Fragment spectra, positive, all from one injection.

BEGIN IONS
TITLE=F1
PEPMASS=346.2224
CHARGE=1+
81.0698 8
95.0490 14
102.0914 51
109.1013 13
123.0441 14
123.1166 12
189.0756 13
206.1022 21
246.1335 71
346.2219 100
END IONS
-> C17H32NO6+; most likely C17H31NO6 as [M+H]+. No structure assigned. Confidence 0.96. Eluted at 0.7 min.
Structure candidates for C17H31NO6 [M+H]+, most likely first: CC1(C)CC(O)CC(C)(C)N1CCOC(=O)CCC(=O)OCCO (in silico), p=0.16; COC(=O)CC(OCCN1C(C)(C)CC(O)CC1(C)C)C(=O)OC, p=0.03; not listed, p=0.81
Peak formulas, by exact mass: m/z 81.0698 C6H9+; m/z 95.0490 C6H7O+; m/z 102.0914 C5H12NO+; m/z 109.1013 C8H13+; m/z 123.0441 C7H7O2+; m/z 123.1166 C9H15+; m/z 189.0756 C8H13O5+; m/z 206.1022 C8H16NO5+; m/z 246.1335 C11H20NO5+; m/z 346.2219 C17H32NO6+ (precursor)

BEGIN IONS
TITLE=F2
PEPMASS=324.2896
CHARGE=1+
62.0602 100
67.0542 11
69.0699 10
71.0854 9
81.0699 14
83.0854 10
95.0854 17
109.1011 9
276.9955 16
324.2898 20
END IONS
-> [M+H]+ of NAE 18:2, C20H37NO2 (rule-based lipid annotation). The chain is known only by its carbons and double bonds. Eluted at 0.7 min.
Peak formulas, by exact mass: m/z 62.0602 C2H8NO+; m/z 67.0542 C5H7+; m/z 69.0699 C5H9+; m/z 71.0854 C5H11+; m/z 81.0699 C6H9+; m/z 83.0854 C6H11+; m/z 95.0854 C7H11+; m/z 109.1011 C8H13+; m/z 324.2898 C20H38NO2+ (precursor)

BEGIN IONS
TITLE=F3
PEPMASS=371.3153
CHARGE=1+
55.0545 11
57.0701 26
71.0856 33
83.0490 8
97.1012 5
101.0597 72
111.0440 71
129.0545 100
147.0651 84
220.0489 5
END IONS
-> Di(2-ethylhexyl) adipate, C22H42O4, [M+H]+, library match (level 2). SMILES C(CCCC(=O)OCC(CC)CCCC)C(=O)OCC(CC)CCCC. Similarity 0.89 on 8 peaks. Eluted at 0.7 min.
Peak formulas, by exact mass: m/z 55.0545 C4H7+; m/z 57.0701 C4H9+; m/z 71.0856 C5H11+; m/z 83.0490 C5H7O+; m/z 101.0597 C5H9O2+; m/z 111.0440 C6H7O2+; m/z 129.0545 C6H9O3+; m/z 147.0651 C6H11O4+

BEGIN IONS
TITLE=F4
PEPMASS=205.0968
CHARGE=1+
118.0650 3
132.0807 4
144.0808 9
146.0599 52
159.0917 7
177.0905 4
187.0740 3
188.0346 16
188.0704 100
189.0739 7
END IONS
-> Level 3: C11H12N2O2 | [M+H]+ | Tryptophan or isomer | NC(Cc1c[nH]c2ccccc12)C(=O)O The isomer O=C(O)CNCc1c[nH]c2ccccc12 fits about as well. Compound class: Organoheterocyclic compounds / Indoles and derivatives. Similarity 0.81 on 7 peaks. Eluted at 0.7 min.
Peak formulas, by exact mass: m/z 118.0650 C8H8N+; m/z 132.0807 C9H10N+; m/z 144.0808 C10H10N+; m/z 146.0599 C9H8NO+; m/z 159.0917 C10H11N2+; m/z 188.0704 C11H10NO2+

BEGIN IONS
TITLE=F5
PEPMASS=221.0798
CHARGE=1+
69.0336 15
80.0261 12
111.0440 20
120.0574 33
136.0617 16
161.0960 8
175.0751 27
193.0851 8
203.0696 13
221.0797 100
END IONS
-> Composition C12H13O4+; not identified further. Confidence 1.00. Eluted at 0.8 min.
Peak formulas, by exact mass: m/z 69.0336 C4H5O+; m/z 80.0261 C5H4O+•; m/z 111.0440 C6H7O2+; m/z 120.0574 C8H8O+•; m/z 175.0751 C11H11O2+; m/z 193.0851 C11H13O3+; m/z 203.0696 C12H11O3+; m/z 221.0797 C12H13O4+ (precursor)

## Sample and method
Source: Alternaria
Instrument: Q Exactive
Method: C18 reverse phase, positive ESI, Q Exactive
Material: fungal culture extract
Time: 3 weeks
Extract: ethyl acetate
Dataset: Chemical and Genetic Fungal Diversity
MassIVE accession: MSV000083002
